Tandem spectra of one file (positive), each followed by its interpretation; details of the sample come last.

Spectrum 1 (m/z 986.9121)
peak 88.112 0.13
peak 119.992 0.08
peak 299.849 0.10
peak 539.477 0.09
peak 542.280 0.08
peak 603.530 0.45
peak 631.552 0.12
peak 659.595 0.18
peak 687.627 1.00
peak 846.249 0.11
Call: Best ion formula, uncertain: C63H120NO6+.
Peaks: 631.552 C40H73NO4+•; 659.595 C43H79O4+; 687.627 C45H83O4+

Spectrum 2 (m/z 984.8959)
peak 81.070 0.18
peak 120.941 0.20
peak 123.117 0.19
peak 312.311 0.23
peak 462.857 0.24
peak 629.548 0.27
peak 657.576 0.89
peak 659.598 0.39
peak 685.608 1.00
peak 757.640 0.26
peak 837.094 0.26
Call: triacylglycerol; TG 60:4; C63H114O6; [M+NH4]+.
Peaks: 81.070 C6H9+; 123.117 C9H15+; 629.548 C41H73O4+; 659.598 C43H79O4+

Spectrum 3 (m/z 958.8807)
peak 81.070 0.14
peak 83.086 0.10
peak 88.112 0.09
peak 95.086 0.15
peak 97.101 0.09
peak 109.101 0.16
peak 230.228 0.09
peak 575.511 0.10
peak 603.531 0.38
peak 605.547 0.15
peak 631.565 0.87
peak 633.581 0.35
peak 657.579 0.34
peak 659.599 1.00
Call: Lipid: TG 58:3 (C61H112O6, [M+NH4]+).
Peaks: 81.070 C6H9+; 83.086 C6H11+; 88.112 C5H14N+; 95.086 C7H11+; 97.101 C7H13+; 109.101 C8H13+; 631.565 C41H75O4+; 633.581 C41H77O4+; 657.579 C43H77O4+; 659.599 C43H79O4+

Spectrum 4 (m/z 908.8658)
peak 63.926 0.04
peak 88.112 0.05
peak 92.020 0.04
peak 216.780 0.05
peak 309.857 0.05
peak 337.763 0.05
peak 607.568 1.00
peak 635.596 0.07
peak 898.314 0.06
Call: [M+NH4]+ of TG 54:0, C57H110O6 (rule-based lipid annotation).
Peaks: 88.112 C5H14N+; 607.568 C39H75O4+; 635.596 C41H79O4+

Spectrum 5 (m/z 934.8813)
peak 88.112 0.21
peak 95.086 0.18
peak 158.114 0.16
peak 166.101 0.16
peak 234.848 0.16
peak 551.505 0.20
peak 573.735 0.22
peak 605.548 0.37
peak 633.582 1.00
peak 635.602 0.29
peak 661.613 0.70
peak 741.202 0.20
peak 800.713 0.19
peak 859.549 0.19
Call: Ion formula C59H116NO6+; adduct and structure open. Class: Glycerolipids.
Peaks: 95.086 C7H11+; 551.505 C35H67O4+; 633.582 C41H77O4+; 661.613 C43H81O4+

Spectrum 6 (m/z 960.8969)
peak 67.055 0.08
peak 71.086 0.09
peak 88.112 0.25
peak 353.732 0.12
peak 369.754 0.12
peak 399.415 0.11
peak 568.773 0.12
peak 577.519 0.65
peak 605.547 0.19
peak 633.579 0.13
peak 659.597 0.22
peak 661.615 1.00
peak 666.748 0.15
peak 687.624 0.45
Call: Ion formula C61H118NO6+; adduct and structure open.
Peaks: 67.055 C5H7+; 71.086 C5H11+; 577.519 C37H69O4+; 659.597 C43H79O4+; 661.615 C43H81O4+

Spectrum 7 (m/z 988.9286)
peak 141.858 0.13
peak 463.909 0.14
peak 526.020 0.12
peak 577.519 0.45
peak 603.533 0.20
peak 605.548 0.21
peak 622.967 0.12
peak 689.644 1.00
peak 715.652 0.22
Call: Lipid: TG 60:2 (C63H118O6, [M+NH4]+).
Peaks: 577.519 C37H69O4+; 603.533 C39H71O4+; 689.644 C45H85O4+

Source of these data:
Species: Homo sapiens
Instrument: Thermo Q Exactive Orbitrap
Sample: material: LNCaP AI cells; strain: LNCaP AI; extract: butanol-methanol (1:1); method: positive polarity, reversed-phase C18; chromatography: Reversed phase; Acquity CSH C18 (100 x 2.1mm, 1.7um)
Study: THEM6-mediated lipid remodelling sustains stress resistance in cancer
